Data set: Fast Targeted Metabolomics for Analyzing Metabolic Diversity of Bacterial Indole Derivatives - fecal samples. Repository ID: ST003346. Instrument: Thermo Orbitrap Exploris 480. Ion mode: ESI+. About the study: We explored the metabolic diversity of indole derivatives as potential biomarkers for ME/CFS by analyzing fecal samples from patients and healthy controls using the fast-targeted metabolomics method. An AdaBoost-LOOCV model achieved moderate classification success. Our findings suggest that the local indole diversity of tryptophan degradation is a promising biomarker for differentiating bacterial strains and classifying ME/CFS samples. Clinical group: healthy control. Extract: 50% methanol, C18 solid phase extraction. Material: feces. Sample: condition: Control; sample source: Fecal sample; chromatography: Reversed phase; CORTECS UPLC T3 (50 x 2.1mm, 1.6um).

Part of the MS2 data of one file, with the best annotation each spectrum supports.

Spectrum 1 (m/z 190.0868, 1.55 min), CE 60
mz:190.087 int:100 (C11H12NO2+ (precursor))
mz:162.092 int:79 (C10H12NO+ (loss of CO))
mz:147.068 int:36 (C9H9NO+•)
mz:144.082 int:56 (C10H10N+ (loss of CH2O2))
mz:134.097 int:40 (C9H12N+ (loss of C2O2))
mz:130.066 int:88 (C9H8N+ (loss of C2H4O2))
mz:128.071 int:38
mz:120.081 int:37 (C8H10N+ (loss of C3H2O2))
mz:118.878 int:36
mz:105.070 int:75 (C8H9+ (loss of C3H3NO2))
mz:101.060 int:46 (C5H9O2+ (loss of C6H3N))
mz:91.054 int:43 (C7H7+ (loss of C4H5NO2))
mz:86.060 int:54 (C4H8NO+)
mz:84.081 int:47
mz:82.065 int:38 (C5H8N+)
mz:56.050 int:80 (C3H6N+)
mz:55.054 int:93 (C4H7+)
mz:55.018 int:57 (C3H3O+)
-> Ion formula C11H12NO2+; adduct and structure open. Confidence 0.96.

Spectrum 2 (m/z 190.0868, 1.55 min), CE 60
mz:190.087 int:100 (C11H12NO2+ (precursor))
mz:172.097 int:39
mz:162.092 int:57 (C10H12NO+ (loss of CO))
mz:162.055 int:52 (C9H8NO2+ (loss of C2H4))
mz:148.076 int:43 (C9H10NO+ (loss of C2H2O))
mz:134.097 int:58 (C9H12N+ (loss of C2O2))
mz:130.066 int:94 (C9H8N+ (loss of C2H4O2))
mz:120.081 int:47 (C8H10N+ (loss of C3H2O2))
mz:106.074 int:47
mz:105.070 int:79 (C8H9+ (loss of C3H3NO2))
mz:86.060 int:97 (C4H8NO+)
mz:72.081 int:94
mz:70.065 int:62 (C4H8N+)
mz:58.065 int:56 (C3H8N+)
mz:57.034 int:53 (C3H5O+)
mz:56.050 int:63 (C3H6N+)
mz:55.054 int:86 (C4H7+)
mz:44.050 int:49 (C2H6N+)
-> Ion formula C11H12NO2+; adduct and structure open. Confidence 0.99.

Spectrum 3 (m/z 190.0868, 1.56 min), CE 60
mz:190.087 int:72 (C11H12NO2+ (precursor))
mz:162.128 int:25
mz:162.055 int:24 (C9H8NO2+ (loss of C2H4))
mz:147.068 int:34 (C9H9NO+•)
mz:144.081 int:27 (C10H10N+ (loss of CH2O2))
mz:132.081 int:26 (C9H10N+ (loss of C2H2O2))
mz:130.066 int:33 (C9H8N+ (loss of C2H4O2))
mz:117.070 int:27 (C9H9+ (loss of C2H3NO2))
mz:105.070 int:32 (C8H9+ (loss of C3H3NO2))
mz:86.060 int:50 (C4H8NO+)
mz:84.081 int:22
mz:83.049 int:46 (C5H7O+)
mz:72.081 int:47
mz:69.034 int:28 (C4H5O+)
mz:56.050 int:26 (C3H6N+)
mz:55.054 int:100 (C4H7+)
-> Ion formula C11H12NO2+; adduct and structure open. Confidence 0.95.

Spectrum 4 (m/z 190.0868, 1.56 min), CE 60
mz:190.087 int:91 (C11H12NO2+ (precursor))
mz:162.093 int:51 (C10H12NO+ (loss of CO))
mz:162.056 int:46 (C9H8NO2+ (loss of C2H4))
mz:144.103 int:33
mz:144.081 int:58 (C10H10N+ (loss of CH2O2))
mz:130.066 int:56 (C9H8N+ (loss of C2H4O2))
mz:120.089 int:31
mz:120.081 int:30 (C8H10N+ (loss of C3H2O2))
mz:106.074 int:33
mz:91.055 int:57 (C7H7+ (loss of C4H5NO2))
mz:86.060 int:40 (C4H8NO+)
mz:84.081 int:42
mz:79.055 int:36 (C6H7+)
mz:72.081 int:48
mz:70.065 int:39 (C4H8N+)
mz:56.050 int:76 (C3H6N+)
mz:55.054 int:100 (C4H7+)
mz:43.018 int:33 (C2H3O+)
-> Ion formula C11H12NO2+; adduct and structure open. Confidence 1.00.

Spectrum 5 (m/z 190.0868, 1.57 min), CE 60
mz:190.087 int:100 (C11H12NO2+ (precursor))
mz:172.098 int:32
mz:162.092 int:52 (C10H12NO+ (loss of CO))
mz:154.123 int:29
mz:154.099 int:28
mz:147.069 int:32 (C9H9NO+•)
mz:144.081 int:40 (C10H10N+ (loss of CH2O2))
mz:130.066 int:40 (C9H8N+ (loss of C2H4O2))
mz:120.089 int:42
mz:105.070 int:67 (C8H9+ (loss of C3H3NO2))
mz:84.081 int:33
mz:81.034 int:31 (C5H5O+)
mz:72.081 int:40
mz:70.065 int:32 (C4H8N+)
mz:58.065 int:42 (C3H8N+)
mz:55.054 int:65 (C4H7+)
mz:55.018 int:30 (C3H3O+)
mz:44.050 int:36 (C2H6N+)
-> Ion formula C11H12NO2+; adduct and structure open. Confidence 0.91.
Ranked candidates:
- Phenylpropionylglycine, O=C(O)CNC(=O)CCc1ccccc1 as [M+H-H2O]+ 6%
- Indole-3-propionic acid, O=C(O)CCc1c[nH]c2ccccc12 as [M+H]+ 4%
- not listed 90%

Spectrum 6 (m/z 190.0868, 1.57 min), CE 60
mz:190.087 int:100 (C11H12NO2+ (precursor))
mz:162.092 int:41 (C10H12NO+ (loss of CO))
mz:154.136 int:22
mz:147.068 int:33 (C9H9NO+•)
mz:144.081 int:76 (C10H10N+ (loss of CH2O2))
mz:134.097 int:33 (C9H12N+ (loss of C2O2))
mz:132.081 int:37 (C9H10N+ (loss of C2H2O2))
mz:126.092 int:35
mz:120.089 int:32
mz:120.081 int:33 (C8H10N+ (loss of C3H2O2))
mz:118.066 int:33 (C8H8N+ (loss of C3H4O2))
mz:105.070 int:51 (C8H9+ (loss of C3H3NO2))
mz:91.055 int:47 (C7H7+ (loss of C4H5NO2))
mz:81.070 int:41 (C6H9+)
mz:58.065 int:58 (C3H8N+)
mz:56.050 int:42 (C3H6N+)
mz:55.054 int:62 (C4H7+)
-> Ion formula C11H12NO2+; adduct and structure open. Confidence 0.96.

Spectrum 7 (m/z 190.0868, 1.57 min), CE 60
mz:190.087 int:72 (C11H12NO2+ (precursor))
mz:162.092 int:28 (C10H12NO+ (loss of CO))
mz:162.055 int:28 (C9H8NO2+ (loss of C2H4))
mz:148.076 int:35 (C9H10NO+ (loss of C2H2O))
mz:147.068 int:33 (C9H9NO+•)
mz:144.081 int:100 (C10H10N+ (loss of CH2O2))
mz:132.081 int:61 (C9H10N+ (loss of C2H2O2))
mz:118.066 int:31 (C8H8N+ (loss of C3H4O2))
mz:105.070 int:42 (C8H9+ (loss of C3H3NO2))
mz:98.061 int:36 (C5H8NO+ (loss of C6H4O))
mz:93.057 int:30 (C6H7N+•)
mz:86.060 int:71 (C4H8NO+)
mz:84.081 int:45
mz:84.045 int:28 (C4H6NO+)
mz:81.070 int:27 (C6H9+)
mz:72.081 int:39
mz:58.065 int:42 (C3H8N+)
mz:55.054 int:75 (C4H7+)
-> Ion formula C11H12NO2+; adduct and structure open. Confidence 0.93.
Ranked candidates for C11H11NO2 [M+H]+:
- 2-hydroxy-1-(1-methylindol-3-yl)ethanone, Cn1cc(C(=O)CO)c2ccccc21 12%
- 2-hydroxy-3-(1H-indol-3-yl)propanal, O=CC(O)Cc1c[nH]c2ccccc12 4%
- Indole-3-propionic acid, O=C(O)CCc1c[nH]c2ccccc12 3%
- not listed 81%

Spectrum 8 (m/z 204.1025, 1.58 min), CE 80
mz:166.074 int:19
mz:144.081 int:47 (C10H10N+ (loss of C2H4O2))
mz:138.056 int:21 (C7H8NO2+ (loss of C5H6))
mz:115.055 int:18 (C9H7+ (loss of C3H7NO2))
mz:105.070 int:20 (C8H9+ (loss of C4H5NO2))
mz:98.060 int:17 (C5H8NO+)
mz:96.044 int:20 (C5H6NO+)
mz:91.054 int:31 (C7H7+)
mz:84.045 int:100 (C4H6NO+)
mz:81.034 int:20 (C5H5O+)
mz:80.050 int:30 (C5H6N+)
mz:70.065 int:18 (C4H8N+)
mz:68.050 int:47 (C4H6N+)
mz:67.055 int:24 (C5H7+)
mz:57.034 int:20 (C3H5O+)
mz:56.050 int:37 (C3H6N+)
mz:55.054 int:24 (C4H7+)
mz:53.039 int:22 (C4H5+)
-> Ion formula C12H14NO2+; adduct and structure open. Confidence 0.98.

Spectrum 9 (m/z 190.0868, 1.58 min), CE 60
mz:190.087 int:82 (C11H12NO2+ (precursor))
mz:175.108 int:57
mz:172.076 int:40 (C11H10NO+ (loss of H2O))
mz:162.092 int:52 (C10H12NO+ (loss of CO))
mz:147.068 int:36 (C9H9NO+•)
mz:144.081 int:100 (C10H10N+ (loss of CH2O2))
mz:130.066 int:44 (C9H8N+ (loss of C2H4O2))
mz:119.086 int:38 (C9H11+ (loss of C2HNO2))
mz:116.058 int:78
mz:105.070 int:48 (C8H9+ (loss of C3H3NO2))
mz:100.076 int:36
mz:91.055 int:52 (C7H7+ (loss of C4H5NO2))
mz:86.060 int:43 (C4H8NO+)
mz:72.081 int:52
mz:57.034 int:38 (C3H5O+)
mz:56.050 int:56 (C3H6N+)
mz:55.054 int:65 (C4H7+)
mz:44.050 int:43 (C2H6N+)
-> Ion formula C11H12NO2+; adduct and structure open. Confidence 0.95.

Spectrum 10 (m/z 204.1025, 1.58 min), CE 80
mz:166.074 int:21
mz:144.082 int:28 (C10H10N+ (loss of C2H4O2))
mz:143.074 int:14 (C10H9N+•)
mz:132.081 int:15 (C9H10N+ (loss of C3H4O2))
mz:131.074 int:15 (C9H9N+•)
mz:130.066 int:20 (C9H8N+ (loss of C3H6O2))
mz:118.066 int:16 (C8H8N+ (loss of C4H6O2))
mz:114.056 int:16 (C5H8NO2+ (loss of C7H6))
mz:96.045 int:22 (C5H6NO+)
mz:91.055 int:30 (C7H7+)
mz:84.045 int:100 (C4H6NO+)
mz:70.065 int:31 (C4H8N+)
mz:69.034 int:17 (C4H5O+)
mz:68.050 int:27 (C4H6N+)
mz:57.034 int:14 (C3H5O+)
mz:56.050 int:33 (C3H6N+)
mz:55.055 int:22 (C4H7+)
mz:55.018 int:16 (C3H3O+)
-> Ion formula C12H14NO2+; adduct and structure open. Confidence 0.92.

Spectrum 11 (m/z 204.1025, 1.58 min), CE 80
mz:160.076 int:16 (C10H10NO+ (loss of C2H4O))
mz:153.989 int:17
mz:147.069 int:16 (C9H9NO+•)
mz:146.097 int:23 (C10H12N+ (loss of C2H2O2))
mz:144.082 int:26 (C10H10N+ (loss of C2H4O2))
mz:143.074 int:24 (C10H9N+•)
mz:132.081 int:28 (C9H10N+ (loss of C3H4O2))
mz:120.081 int:16 (C8H10N+ (loss of C4H4O2))
mz:105.070 int:26 (C8H9+ (loss of C4H5NO2))
mz:103.055 int:25 (C8H7+)
mz:96.045 int:30 (C5H6NO+)
mz:91.055 int:32 (C7H7+)
mz:84.045 int:100 (C4H6NO+)
mz:70.065 int:31 (C4H8N+)
mz:69.034 int:21 (C4H5O+)
mz:68.050 int:35 (C4H6N+)
mz:56.050 int:32 (C3H6N+)
mz:55.054 int:21 (C4H7+)
-> Ion formula C12H14NO2+; adduct and structure open. Confidence 0.97.

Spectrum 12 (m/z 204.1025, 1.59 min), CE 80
mz:166.074 int:40
mz:144.081 int:22 (C10H10N+ (loss of C2H4O2))
mz:143.081 int:16
mz:132.081 int:22 (C9H10N+ (loss of C3H4O2))
mz:131.073 int:15 (C9H9N+•)
mz:130.066 int:16 (C9H8N+ (loss of C3H6O2))
mz:106.074 int:22
mz:94.065 int:15 (C6H8N+)
mz:91.055 int:40 (C7H7+)
mz:84.045 int:100 (C4H6NO+)
mz:80.050 int:22 (C5H6N+)
mz:79.055 int:15 (C6H7+)
mz:70.065 int:18 (C4H8N+)
mz:69.034 int:23 (C4H5O+)
mz:68.050 int:20 (C4H6N+)
mz:57.034 int:20 (C3H5O+)
mz:56.050 int:28 (C3H6N+)
mz:55.054 int:30 (C4H7+)
-> Ion formula C12H14NO2+; adduct and structure open. Confidence 0.97.

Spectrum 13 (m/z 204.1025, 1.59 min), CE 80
mz:166.074 int:45
mz:160.113 int:15 (C11H14N+ (loss of CO2))
mz:154.048 int:16
mz:144.081 int:25 (C10H10N+ (loss of C2H4O2))
mz:143.074 int:15 (C10H9N+•)
mz:132.081 int:26 (C9H10N+ (loss of C3H4O2))
mz:130.065 int:25 (C9H8N+ (loss of C3H6O2))
mz:118.065 int:16 (C8H8N+ (loss of C4H6O2))
mz:106.065 int:16 (C7H8N+ (loss of C5H6O2))
mz:105.070 int:20 (C8H9+ (loss of C4H5NO2))
mz:96.045 int:25 (C5H6NO+)
mz:91.055 int:23 (C7H7+)
mz:84.081 int:14 (C5H10N+)
mz:84.045 int:100 (C4H6NO+)
mz:80.050 int:21 (C5H6N+)
mz:68.050 int:35 (C4H6N+)
mz:56.050 int:19 (C3H6N+)
mz:55.054 int:19 (C4H7+)
-> Ion formula C12H14NO2+; adduct and structure open. Confidence 0.97.

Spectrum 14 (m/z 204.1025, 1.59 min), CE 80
mz:166.074 int:28
mz:144.082 int:40 (C10H10N+ (loss of C2H4O2))
mz:132.081 int:25 (C9H10N+ (loss of C3H4O2))
mz:130.066 int:25 (C9H8N+ (loss of C3H6O2))
mz:118.066 int:20 (C8H8N+ (loss of C4H6O2))
mz:105.070 int:19 (C8H9+ (loss of C4H5NO2))
mz:96.045 int:26 (C5H6NO+)
mz:94.065 int:18 (C6H8N+)
mz:91.055 int:28 (C7H7+)
mz:84.045 int:100 (C4H6NO+)
mz:81.034 int:16 (C5H5O+)
mz:80.050 int:23 (C5H6N+)
mz:79.054 int:23 (C6H7+)
mz:70.065 int:27 (C4H8N+)
mz:68.050 int:33 (C4H6N+)
mz:60.045 int:17 (C2H6NO+)
mz:56.050 int:24 (C3H6N+)
mz:55.054 int:27 (C4H7+)
-> Ion formula C12H14NO2+; adduct and structure open. Confidence 0.98.

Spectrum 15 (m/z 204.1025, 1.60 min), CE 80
mz:166.074 int:15
mz:144.081 int:22 (C10H10N+ (loss of C2H4O2))
mz:134.097 int:14 (C9H12N+ (loss of C3H2O2))
mz:132.081 int:22 (C9H10N+ (loss of C3H4O2))
mz:130.066 int:26 (C9H8N+ (loss of C3H6O2))
mz:115.055 int:14 (C9H7+ (loss of C3H7NO2))
mz:103.054 int:14 (C8H7+)
mz:98.060 int:13 (C5H8NO+)
mz:96.045 int:30 (C5H6NO+)
mz:91.054 int:16 (C7H7+)
mz:84.045 int:100 (C4H6NO+)
mz:81.034 int:20 (C5H5O+)
mz:69.034 int:16 (C4H5O+)
mz:68.050 int:41 (C4H6N+)
mz:60.044 int:16 (C2H6NO+)
mz:57.034 int:21 (C3H5O+)
mz:56.050 int:29 (C3H6N+)
mz:55.054 int:13 (C4H7+)
-> Ion formula C12H14NO2+; adduct and structure open. Confidence 0.92.

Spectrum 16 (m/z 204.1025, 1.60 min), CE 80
mz:166.074 int:24
mz:144.081 int:36 (C10H10N+ (loss of C2H4O2))
mz:143.074 int:22 (C10H9N+•)
mz:132.081 int:19 (C9H10N+ (loss of C3H4O2))
mz:118.065 int:17 (C8H8N+ (loss of C4H6O2))
mz:106.066 int:18 (C7H8N+ (loss of C5H6O2))
mz:105.045 int:17
mz:103.054 int:17 (C8H7+)
mz:98.060 int:26 (C5H8NO+)
mz:97.029 int:18 (C5H5O2+)
mz:96.045 int:44 (C5H6NO+)
mz:91.055 int:23 (C7H7+)
mz:86.060 int:18 (C4H8NO+)
mz:84.045 int:100 (C4H6NO+)
mz:70.065 int:24 (C4H8N+)
mz:68.050 int:49 (C4H6N+)
mz:56.050 int:20 (C3H6N+)
mz:55.055 int:23 (C4H7+)
-> Ion formula C12H14NO2+; adduct and structure open. Confidence 0.98.

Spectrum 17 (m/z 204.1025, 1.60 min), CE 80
mz:154.006 int:16
mz:144.081 int:37 (C10H10N+ (loss of C2H4O2))
mz:130.066 int:20 (C9H8N+ (loss of C3H6O2))
mz:115.055 int:16 (C9H7+ (loss of C3H7NO2))
mz:114.056 int:17 (C5H8NO2+ (loss of C7H6))
mz:105.070 int:18 (C8H9+ (loss of C4H5NO2))
mz:103.055 int:21 (C8H7+)
mz:98.060 int:18 (C5H8NO+)
mz:96.045 int:24 (C5H6NO+)
mz:91.055 int:38 (C7H7+)
mz:84.045 int:100 (C4H6NO+)
mz:82.065 int:16 (C5H8N+)
mz:81.034 int:16 (C5H5O+)
mz:70.065 int:29 (C4H8N+)
mz:69.034 int:20 (C4H5O+)
mz:68.050 int:42 (C4H6N+)
mz:56.050 int:27 (C3H6N+)
mz:55.054 int:22 (C4H7+)
-> Ion formula C12H14NO2+; adduct and structure open. Confidence 0.98.

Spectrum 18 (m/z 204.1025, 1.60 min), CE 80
mz:144.082 int:33 (C10H10N+ (loss of C2H4O2))
mz:130.066 int:19 (C9H8N+ (loss of C3H6O2))
mz:121.089 int:20 (C8H11N+•)
mz:106.074 int:18
mz:106.065 int:19 (C7H8N+ (loss of C5H6O2))
mz:105.070 int:22 (C8H9+ (loss of C4H5NO2))
mz:103.055 int:20 (C8H7+)
mz:98.060 int:20 (C5H8NO+)
mz:96.045 int:40 (C5H6NO+)
mz:91.055 int:31 (C7H7+)
mz:84.045 int:100 (C4H6NO+)
mz:80.050 int:29 (C5H6N+)
mz:70.065 int:33 (C4H8N+)
mz:69.034 int:20 (C4H5O+)
mz:68.050 int:33 (C4H6N+)
mz:57.034 int:22 (C3H5O+)
mz:55.055 int:25 (C4H7+)
mz:53.039 int:25 (C4H5+)
-> Ion formula C12H14NO2+; adduct and structure open. Confidence 0.92.

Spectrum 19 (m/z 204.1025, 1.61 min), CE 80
mz:153.979 int:14
mz:144.081 int:43 (C10H10N+ (loss of C2H4O2))
mz:143.074 int:17 (C10H9N+•)
mz:130.066 int:18 (C9H8N+ (loss of C3H6O2))
mz:121.089 int:18 (C8H11N+•)
mz:117.058 int:15 (C8H7N+•)
mz:103.054 int:15 (C8H7+)
mz:98.060 int:16 (C5H8NO+)
mz:96.045 int:21 (C5H6NO+)
mz:94.066 int:20 (C6H8N+)
mz:91.055 int:39 (C7H7+)
mz:84.045 int:100 (C4H6NO+)
mz:82.065 int:20 (C5H8N+)
mz:70.065 int:23 (C4H8N+)
mz:68.050 int:42 (C4H6N+)
mz:56.050 int:36 (C3H6N+)
mz:55.054 int:29 (C4H7+)
mz:55.018 int:16 (C3H3O+)
-> Ion formula C12H14NO2+; adduct and structure open. Confidence 0.92.

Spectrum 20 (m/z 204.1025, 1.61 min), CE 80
mz:159.069 int:21 (C10H9NO+•)
mz:158.061 int:30 (C10H8NO+ (loss of C2H6O))
mz:153.940 int:19
mz:144.081 int:59 (C10H10N+ (loss of C2H4O2))
mz:132.081 int:18 (C9H10N+ (loss of C3H4O2))
mz:130.065 int:50 (C9H8N+ (loss of C3H6O2))
mz:106.073 int:19
mz:103.055 int:32 (C8H7+)
mz:98.060 int:23 (C5H8NO+)
mz:96.045 int:19 (C5H6NO+)
mz:94.066 int:20 (C6H8N+)
mz:91.055 int:33 (C7H7+)
mz:84.045 int:100 (C4H6NO+)
mz:70.065 int:29 (C4H8N+)
mz:68.050 int:28 (C4H6N+)
mz:67.055 int:20 (C5H7+)
mz:56.050 int:20 (C3H6N+)
mz:55.054 int:31 (C4H7+)
-> Ion formula C12H14NO2+; adduct and structure open. Confidence 0.97.

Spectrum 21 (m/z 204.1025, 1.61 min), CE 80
mz:166.074 int:39
mz:159.068 int:45 (C10H9NO+•)
mz:158.061 int:26 (C10H8NO+ (loss of C2H6O))
mz:144.081 int:44 (C10H10N+ (loss of C2H4O2))
mz:132.081 int:20 (C9H10N+ (loss of C3H4O2))
mz:130.066 int:82 (C9H8N+ (loss of C3H6O2))
mz:105.070 int:21 (C8H9+ (loss of C4H5NO2))
mz:103.055 int:23 (C8H7+)
mz:96.045 int:26 (C5H6NO+)
mz:91.055 int:28 (C7H7+)
mz:84.045 int:100 (C4H6NO+)
mz:80.050 int:22 (C5H6N+)
mz:70.065 int:28 (C4H8N+)
mz:69.034 int:18 (C4H5O+)
mz:68.050 int:29 (C4H6N+)
mz:57.034 int:25 (C3H5O+)
mz:56.050 int:23 (C3H6N+)
mz:55.054 int:35 (C4H7+)
-> Ion formula C12H14NO2+; adduct and structure open. Confidence 1.00.

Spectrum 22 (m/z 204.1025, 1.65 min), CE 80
mz:167.082 int:19
mz:166.074 int:62
mz:160.076 int:13 (C10H10NO+ (loss of C2H4O))
mz:159.068 int:100 (C10H9NO+•)
mz:158.061 int:50 (C10H8NO+ (loss of C2H6O))
mz:144.081 int:23 (C10H10N+ (loss of C2H4O2))
mz:143.074 int:9
mz:133.053 int:15 (C8H7NO+•)
mz:131.073 int:13 (C9H9N+•)
mz:131.049 int:15 (C9H7O+ (loss of C3H7NO))
mz:130.066 int:87 (C9H8N+ (loss of C3H6O2))
mz:117.058 int:14 (C8H7N+•)
mz:115.055 int:20 (C9H7+ (loss of C3H7NO2))
mz:105.070 int:12 (C8H9+ (loss of C4H5NO2))
mz:103.055 int:71 (C8H7+)
mz:91.055 int:12 (C7H7+)
mz:84.045 int:23 (C4H6NO+)
mz:68.050 int:12 (C4H6N+)
-> Tentative composition C12H14NO2+. Confidence 0.78.

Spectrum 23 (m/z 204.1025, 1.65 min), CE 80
mz:166.074 int:24
mz:160.076 int:11 (C10H10NO+ (loss of C2H4O))
mz:159.068 int:100 (C10H9NO+•)
mz:158.061 int:53 (C10H8NO+ (loss of C2H6O))
mz:148.076 int:9 (C9H10NO+ (loss of C3H4O))
mz:144.081 int:33 (C10H10N+ (loss of C2H4O2))
mz:143.074 int:12 (C10H9N+•)
mz:134.061 int:11 (C8H8NO+ (loss of C4H6O))
mz:133.052 int:23 (C8H7NO+•)
mz:131.073 int:19 (C9H9N+•)
mz:131.050 int:14 (C9H7O+ (loss of C3H7NO))
mz:130.066 int:83 (C9H8N+ (loss of C3H6O2))
mz:117.058 int:13 (C8H7N+•)
mz:115.055 int:17 (C9H7+ (loss of C3H7NO2))
mz:105.070 int:14 (C8H9+ (loss of C4H5NO2))
mz:103.055 int:62 (C8H7+)
mz:91.054 int:12 (C7H7+)
mz:84.045 int:28 (C4H6NO+)
-> Ion formula C12H14NO2+; adduct and structure open. Confidence 1.00.

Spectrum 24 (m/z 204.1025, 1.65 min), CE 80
mz:166.074 int:21
mz:160.076 int:15 (C10H10NO+ (loss of C2H4O))
mz:159.068 int:100 (C10H9NO+•)
mz:158.061 int:47 (C10H8NO+ (loss of C2H6O))
mz:144.081 int:44 (C10H10N+ (loss of C2H4O2))
mz:143.074 int:16 (C10H9N+•)
mz:134.061 int:12 (C8H8NO+ (loss of C4H6O))
mz:133.053 int:21 (C8H7NO+•)
mz:132.081 int:10 (C9H10N+ (loss of C3H4O2))
mz:131.073 int:17 (C9H9N+•)
mz:131.049 int:16 (C9H7O+ (loss of C3H7NO))
mz:130.066 int:82 (C9H8N+ (loss of C3H6O2))
mz:117.058 int:10 (C8H7N+•)
mz:115.055 int:20 (C9H7+ (loss of C3H7NO2))
mz:105.070 int:10 (C8H9+ (loss of C4H5NO2))
mz:103.054 int:65 (C8H7+)
mz:91.054 int:14 (C7H7+)
mz:84.045 int:25 (C4H6NO+)
-> Ion formula C12H14NO2+; adduct and structure open. Confidence 1.00.

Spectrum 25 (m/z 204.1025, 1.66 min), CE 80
mz:166.073 int:18
mz:159.068 int:100 (C10H9NO+•)
mz:158.061 int:51 (C10H8NO+ (loss of C2H6O))
mz:144.081 int:48 (C10H10N+ (loss of C2H4O2))
mz:143.073 int:21 (C10H9N+•)
mz:133.052 int:21 (C8H7NO+•)
mz:132.081 int:12 (C9H10N+ (loss of C3H4O2))
mz:131.073 int:13 (C9H9N+•)
mz:131.050 int:16 (C9H7O+ (loss of C3H7NO))
mz:130.065 int:100 (C9H8N+ (loss of C3H6O2))
mz:117.058 int:11 (C8H7N+•)
mz:115.055 int:20 (C9H7+ (loss of C3H7NO2))
mz:105.070 int:12 (C8H9+ (loss of C4H5NO2))
mz:103.055 int:60 (C8H7+)
mz:96.045 int:10 (C5H6NO+)
mz:91.054 int:17 (C7H7+)
mz:84.045 int:29 (C4H6NO+)
mz:68.050 int:9 (C4H6N+)
-> Ion formula C12H14NO2+; adduct and structure open. Confidence 1.00.

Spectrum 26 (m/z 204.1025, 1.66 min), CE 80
mz:166.074 int:19
mz:160.076 int:10 (C10H10NO+ (loss of C2H4O))
mz:159.068 int:100 (C10H9NO+•)
mz:158.061 int:57 (C10H8NO+ (loss of C2H6O))
mz:144.081 int:58 (C10H10N+ (loss of C2H4O2))
mz:143.073 int:28 (C10H9N+•)
mz:133.053 int:26 (C8H7NO+•)
mz:132.081 int:10 (C9H10N+ (loss of C3H4O2))
mz:131.073 int:22 (C9H9N+•)
mz:131.050 int:11 (C9H7O+ (loss of C3H7NO))
mz:130.065 int:100 (C9H8N+ (loss of C3H6O2))
mz:117.058 int:14 (C8H7N+•)
mz:115.055 int:23 (C9H7+ (loss of C3H7NO2))
mz:103.054 int:74 (C8H7+)
mz:91.055 int:13 (C7H7+)
mz:84.045 int:32 (C4H6NO+)
mz:70.065 int:13 (C4H8N+)
mz:55.054 int:10 (C4H7+)
-> Ion formula C12H14NO2+; adduct and structure open. Confidence 1.00.

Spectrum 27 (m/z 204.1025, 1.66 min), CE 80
mz:166.074 int:23
mz:160.076 int:15 (C10H10NO+ (loss of C2H4O))
mz:159.068 int:100 (C10H9NO+•)
mz:158.097 int:13 (C11H12N+ (loss of CH2O2))
mz:158.060 int:60 (C10H8NO+ (loss of C2H6O))
mz:144.081 int:79 (C10H10N+ (loss of C2H4O2))
mz:143.074 int:17 (C10H9N+•)
mz:134.061 int:13 (C8H8NO+ (loss of C4H6O))
mz:133.053 int:22 (C8H7NO+•)
mz:131.074 int:21 (C9H9N+•)
mz:130.065 int:96 (C9H8N+ (loss of C3H6O2))
mz:117.058 int:16 (C8H7N+•)
mz:115.055 int:27 (C9H7+ (loss of C3H7NO2))
mz:103.055 int:71 (C8H7+)
mz:96.045 int:12 (C5H6NO+)
mz:91.055 int:24 (C7H7+)
mz:84.045 int:44 (C4H6NO+)
mz:55.054 int:14 (C4H7+)
-> Ion formula C12H14NO2+; adduct and structure open. Confidence 1.00.

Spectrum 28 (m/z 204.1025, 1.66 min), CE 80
mz:166.074 int:22
mz:159.068 int:91 (C10H9NO+•)
mz:158.097 int:21 (C11H12N+ (loss of CH2O2))
mz:158.061 int:47 (C10H8NO+ (loss of C2H6O))
mz:144.081 int:100 (C10H10N+ (loss of C2H4O2))
mz:143.074 int:31 (C10H9N+•)
mz:133.053 int:24 (C8H7NO+•)
mz:131.073 int:35 (C9H9N+•)
mz:130.066 int:95 (C9H8N+ (loss of C3H6O2))
mz:117.058 int:20 (C8H7N+•)
mz:115.055 int:28 (C9H7+ (loss of C3H7NO2))
mz:105.070 int:23 (C8H9+ (loss of C4H5NO2))
mz:103.054 int:74 (C8H7+)
mz:96.045 int:21 (C5H6NO+)
mz:91.055 int:22 (C7H7+)
mz:84.045 int:59 (C4H6NO+)
mz:68.050 int:29 (C4H6N+)
mz:56.050 int:25 (C3H6N+)
-> Ion formula C12H14NO2+; adduct and structure open. Confidence 1.00.

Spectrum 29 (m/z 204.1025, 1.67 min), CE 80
mz:166.074 int:26
mz:159.068 int:48 (C10H9NO+•)
mz:158.061 int:41 (C10H8NO+ (loss of C2H6O))
mz:144.081 int:100 (C10H10N+ (loss of C2H4O2))
mz:143.074 int:40 (C10H9N+•)
mz:133.053 int:20 (C8H7NO+•)
mz:131.074 int:25 (C9H9N+•)
mz:130.065 int:65 (C9H8N+ (loss of C3H6O2))
mz:105.070 int:15 (C8H9+ (loss of C4H5NO2))
mz:103.054 int:45 (C8H7+)
mz:96.045 int:20 (C5H6NO+)
mz:91.055 int:26 (C7H7+)
mz:84.045 int:70 (C4H6NO+)
mz:79.055 int:17 (C6H7+)
mz:70.065 int:23 (C4H8N+)
mz:68.050 int:24 (C4H6N+)
mz:56.050 int:16 (C3H6N+)
mz:55.054 int:26 (C4H7+)
-> Ion formula C12H14NO2+; adduct and structure open. Confidence 1.00.

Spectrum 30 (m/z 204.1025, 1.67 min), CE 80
mz:166.074 int:37
mz:159.068 int:39 (C10H9NO+•)
mz:158.061 int:43 (C10H8NO+ (loss of C2H6O))
mz:144.081 int:100 (C10H10N+ (loss of C2H4O2))
mz:143.074 int:39 (C10H9N+•)
mz:132.081 int:20 (C9H10N+ (loss of C3H4O2))
mz:131.073 int:26 (C9H9N+•)
mz:130.066 int:82 (C9H8N+ (loss of C3H6O2))
mz:117.070 int:22 (C9H9+ (loss of C3H5NO2))
mz:115.055 int:27 (C9H7+ (loss of C3H7NO2))
mz:105.070 int:33 (C8H9+ (loss of C4H5NO2))
mz:103.055 int:42 (C8H7+)
mz:91.055 int:32 (C7H7+)
mz:84.045 int:69 (C4H6NO+)
mz:80.050 int:23 (C5H6N+)
mz:68.050 int:40 (C4H6N+)
mz:56.050 int:21 (C3H6N+)
mz:55.054 int:28 (C4H7+)
-> Ion formula C12H14NO2+; adduct and structure open. Confidence 1.00.

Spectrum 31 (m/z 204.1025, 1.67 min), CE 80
mz:166.074 int:38
mz:160.076 int:23 (C10H10NO+ (loss of C2H4O))
mz:158.097 int:28 (C11H12N+ (loss of CH2O2))
mz:144.081 int:79 (C10H10N+ (loss of C2H4O2))
mz:143.074 int:31 (C10H9N+•)
mz:132.081 int:28 (C9H10N+ (loss of C3H4O2))
mz:131.074 int:28 (C9H9N+•)
mz:130.065 int:59 (C9H8N+ (loss of C3H6O2))
mz:115.055 int:31 (C9H7+ (loss of C3H7NO2))
mz:114.055 int:21 (C5H8NO2+ (loss of C7H6))
mz:103.055 int:28 (C8H7+)
mz:92.058 int:21
mz:91.055 int:43 (C7H7+)
mz:84.045 int:100 (C4H6NO+)
mz:70.065 int:31 (C4H8N+)
mz:68.050 int:36 (C4H6N+)
mz:56.050 int:22 (C3H6N+)
mz:55.054 int:31 (C4H7+)
-> Ion formula C12H14NO2+; adduct and structure open. Confidence 0.99.
